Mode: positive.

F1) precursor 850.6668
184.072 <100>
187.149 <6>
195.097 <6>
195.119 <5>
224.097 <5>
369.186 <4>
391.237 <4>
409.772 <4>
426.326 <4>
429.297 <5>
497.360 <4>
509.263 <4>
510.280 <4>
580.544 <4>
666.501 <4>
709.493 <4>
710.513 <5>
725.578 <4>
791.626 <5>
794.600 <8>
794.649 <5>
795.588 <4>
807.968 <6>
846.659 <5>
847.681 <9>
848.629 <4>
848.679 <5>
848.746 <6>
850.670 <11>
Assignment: [M+H]+ of PC O-42:5, C50H92NO7P (rule-based lipid annotation). Sum composition; the individual chains are not resolved. RT = 12.7 min.
Peak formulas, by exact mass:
- 850.670 = C50H93NO7P+ (precursor)
- 794.600 = C46H85NO7P+ (loss of C4H8)
- 791.626 = C48H88O6P+ (loss of C2H5NO)
- 725.578 = C43H82O6P+
- 429.297 = C27H41O4+

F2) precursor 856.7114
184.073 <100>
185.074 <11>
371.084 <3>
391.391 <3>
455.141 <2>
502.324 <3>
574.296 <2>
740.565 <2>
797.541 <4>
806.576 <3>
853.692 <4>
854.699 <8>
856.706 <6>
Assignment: Level 3: PC O-42:2 | C50H98NO7P | [M+H]+. RT = 11.3 min

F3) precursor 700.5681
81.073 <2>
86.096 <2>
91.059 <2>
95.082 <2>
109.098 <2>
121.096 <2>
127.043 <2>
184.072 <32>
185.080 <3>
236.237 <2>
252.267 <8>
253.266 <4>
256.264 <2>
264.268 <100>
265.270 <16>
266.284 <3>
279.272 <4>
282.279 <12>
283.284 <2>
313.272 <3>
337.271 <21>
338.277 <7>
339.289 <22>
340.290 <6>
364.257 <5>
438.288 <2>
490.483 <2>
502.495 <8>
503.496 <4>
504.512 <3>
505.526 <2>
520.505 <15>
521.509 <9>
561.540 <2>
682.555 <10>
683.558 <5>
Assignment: hexosylceramide; HexCer 18:1;O2/16:0; C40H77NO8; [M+H]+. Double-bond positions are not determined. RT = 11.1 min.
Peak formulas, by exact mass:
- 682.555 = C40H76NO7+ (loss of H2O)
- 520.505 = C34H66NO2+
- 502.495 = C34H64NO+
- 339.289 = C24H37N+•
- 337.271 = C21H37O3+
- 264.268 = C18H34N+
- 252.267 = C17H34N+

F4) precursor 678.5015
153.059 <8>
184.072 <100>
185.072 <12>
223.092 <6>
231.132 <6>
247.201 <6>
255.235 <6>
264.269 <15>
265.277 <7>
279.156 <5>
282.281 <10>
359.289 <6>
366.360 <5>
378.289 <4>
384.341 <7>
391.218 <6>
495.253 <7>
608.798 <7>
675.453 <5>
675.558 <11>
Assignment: PC 28:0, C36H72NO8P, [M+H]+; phosphatidylcholine by its class-specific fragments. Sum composition; the individual chains are not resolved. RT = 12.0 min.
Peak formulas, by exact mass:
- 279.156 = C16H23O4+

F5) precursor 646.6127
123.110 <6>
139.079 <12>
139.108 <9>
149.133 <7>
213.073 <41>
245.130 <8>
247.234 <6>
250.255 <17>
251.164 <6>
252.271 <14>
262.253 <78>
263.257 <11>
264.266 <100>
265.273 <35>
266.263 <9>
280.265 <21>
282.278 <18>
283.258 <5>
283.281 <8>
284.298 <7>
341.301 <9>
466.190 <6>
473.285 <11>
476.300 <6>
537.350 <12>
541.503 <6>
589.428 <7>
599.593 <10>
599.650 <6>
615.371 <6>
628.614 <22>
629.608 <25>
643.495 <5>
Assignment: Fragments are those of a ceramide. Mass fits Cer 18:1;O2/24:2, C42H79NO3, as [M+H]+. RT = 11.2 min.
Peak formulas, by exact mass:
- 629.608 = C42H79NO2+•
- 599.593 = C41H77NO+•
- 341.301 = C21H41O3+
- 282.278 = C18H36NO+
- 264.266 = C18H34N+

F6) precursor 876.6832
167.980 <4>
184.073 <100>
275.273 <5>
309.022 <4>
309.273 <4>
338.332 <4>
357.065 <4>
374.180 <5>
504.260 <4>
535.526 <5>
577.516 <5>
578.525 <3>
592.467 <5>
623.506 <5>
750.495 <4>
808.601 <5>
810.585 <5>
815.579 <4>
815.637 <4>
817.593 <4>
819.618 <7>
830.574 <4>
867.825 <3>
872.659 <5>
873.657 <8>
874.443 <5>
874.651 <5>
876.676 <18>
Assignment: Lipid: PC O-44:6 (C52H94NO7P, [M+H]+). RT = 11.5 min.
Peak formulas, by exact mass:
- 876.676 = C52H95NO7P+ (precursor)
- 819.618 = C49H88O7P+ (loss of C3H7N)
- 592.467 = C32H67NO6P+
- 577.516 = C37H69O4+
- 275.273 = C20H35+

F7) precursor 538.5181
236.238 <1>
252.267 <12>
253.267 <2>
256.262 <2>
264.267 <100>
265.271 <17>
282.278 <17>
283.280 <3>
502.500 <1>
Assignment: Fragments are those of a ceramide. Mass fits Cer 18:1;O2/16:0, C34H67NO3, as [M+H]+. Double-bond positions are not determined. RT = 12.6 min.
Peak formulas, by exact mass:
- 282.278 = C18H36NO+
- 264.267 = C18H34N+
- 252.267 = C17H34N+

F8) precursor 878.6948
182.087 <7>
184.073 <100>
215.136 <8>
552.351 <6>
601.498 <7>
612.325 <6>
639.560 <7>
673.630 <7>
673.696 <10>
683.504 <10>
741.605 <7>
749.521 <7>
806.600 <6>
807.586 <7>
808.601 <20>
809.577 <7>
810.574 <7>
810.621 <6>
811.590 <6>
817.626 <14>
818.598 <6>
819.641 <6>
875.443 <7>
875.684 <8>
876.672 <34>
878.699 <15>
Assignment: Lipid: PC O-44:5 (C52H96NO7P, [M+H]+). RT = 12.3 min.
Peak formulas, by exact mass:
- 878.699 = C52H97NO7P+ (precursor)
- 817.626 = C49H88NO6P+•
- 806.600 = C47H85NO7P+ (loss of C5H12)
- 741.605 = C44H86O6P+

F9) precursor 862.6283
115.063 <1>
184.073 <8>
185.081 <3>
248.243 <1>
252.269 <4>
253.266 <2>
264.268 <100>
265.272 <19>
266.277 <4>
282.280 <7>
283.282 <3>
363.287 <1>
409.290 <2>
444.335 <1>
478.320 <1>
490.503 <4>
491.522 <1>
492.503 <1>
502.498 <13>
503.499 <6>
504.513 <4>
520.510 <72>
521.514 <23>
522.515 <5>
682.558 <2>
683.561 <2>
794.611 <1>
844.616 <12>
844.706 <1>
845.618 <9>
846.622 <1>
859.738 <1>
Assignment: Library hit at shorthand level: Hex2Cer 18:1;O2/16:0 | C46H87NO13 | [M+H]+. Double-bond positions are not determined. RT = 10.8 min.
Peak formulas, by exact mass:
- 504.513 = C34H66NO+
- 264.268 = C18H34N+

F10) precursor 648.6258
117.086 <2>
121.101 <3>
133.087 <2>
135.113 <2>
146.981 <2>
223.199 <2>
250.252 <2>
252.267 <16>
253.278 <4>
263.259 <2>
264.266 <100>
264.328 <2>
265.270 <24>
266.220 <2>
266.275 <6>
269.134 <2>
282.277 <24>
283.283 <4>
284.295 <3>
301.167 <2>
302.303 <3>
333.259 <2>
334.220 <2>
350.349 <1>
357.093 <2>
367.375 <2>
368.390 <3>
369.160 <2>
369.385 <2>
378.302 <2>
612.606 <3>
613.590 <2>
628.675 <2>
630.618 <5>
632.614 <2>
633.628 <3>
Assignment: Head-group and chain ions give ceramide: Cer 18:1;O2/24:1, C42H81NO3, [M+H]+. Double-bond positions are not determined. RT = 12.7 min.
Peak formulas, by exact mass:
- 282.277 = C18H36NO+
- 264.266 = C18H34N+
- 252.267 = C17H34N+

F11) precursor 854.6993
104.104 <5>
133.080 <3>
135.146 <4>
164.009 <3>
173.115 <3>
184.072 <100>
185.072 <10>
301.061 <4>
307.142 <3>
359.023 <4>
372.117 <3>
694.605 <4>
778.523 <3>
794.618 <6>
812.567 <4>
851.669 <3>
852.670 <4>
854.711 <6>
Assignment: Level 3: PC O-42:3 | C50H96NO7P | [M+H]+. Sum composition; the individual chains are not resolved. RT = 11.9 min.
Peak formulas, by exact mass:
- 694.605 = C39H85NO6P+

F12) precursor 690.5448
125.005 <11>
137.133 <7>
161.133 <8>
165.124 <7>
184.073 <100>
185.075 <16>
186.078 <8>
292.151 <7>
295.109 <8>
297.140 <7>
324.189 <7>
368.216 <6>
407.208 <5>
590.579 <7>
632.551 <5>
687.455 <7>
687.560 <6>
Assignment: ether phosphatidylcholine; PC O-30:1; C38H76NO7P; [M+H]+. Only the total of carbons and double bonds is known. RT = 13.0 min.
Peak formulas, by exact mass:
- 368.216 = C16H35NO6P+
- 324.189 = C14H31NO5P+
- 292.151 = C16H22NO4+

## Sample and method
Species: Homo sapiens
Mass spectrometer: maXis
Study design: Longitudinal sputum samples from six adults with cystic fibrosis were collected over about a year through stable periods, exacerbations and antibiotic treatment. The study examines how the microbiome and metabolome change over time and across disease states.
Preparation in this study: Sputum extracted with ethyl acetate then methanol, diluted in methanol with ampicillin internal standard; Bruker maXis Impact II LC-MS/MS, Kinetex C18 UPLC column, 14 min water-acetonitrile gradient.
Extract: ethyl acetate and methanol
Method: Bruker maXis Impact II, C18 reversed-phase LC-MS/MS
Clinical group: cystic fibrosis
Material: sputum
Study: Longitudinal CF Sputum Samples
Tags: Cystic Fibrosis
Accession: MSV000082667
